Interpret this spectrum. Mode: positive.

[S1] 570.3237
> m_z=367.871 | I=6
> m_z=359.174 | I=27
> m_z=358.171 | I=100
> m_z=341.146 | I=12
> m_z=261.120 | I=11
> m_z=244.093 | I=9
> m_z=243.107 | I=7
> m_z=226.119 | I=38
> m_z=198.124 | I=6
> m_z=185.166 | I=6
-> Likely formula C25H43N7O8 ([M+H]+, ion C25H44N7O8+). Retention 1.7 min.
Peak assignments: 185.166 C10H21N2O+; 198.124 C9H16N3O2+; 226.119 C10H16N3O3+; 261.120 C9H17N4O5+; 341.146 C14H21N4O6+; 358.171 C14H24N5O6+

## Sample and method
Species: Sorangium cellulosum
Acquired on: maXis 4G
Preparation in this study: Culture extracts (pools of three biological replicates) and medium blank extracts; LC-MS on maXis 4G qTOF, auto-MS2 versus SPL-MS2 acquisition.
Run details: extract: culture extract; strain: So ceGT47; method: auto-MS2; medium: M medium
Dataset: Sorangium cellulosum So ce38 and So ceGT47, various media, auto-MS2 and SPL-MS2
Keywords: myxobacteria, Sorangium cellulosum, SPL-MS2
Accession: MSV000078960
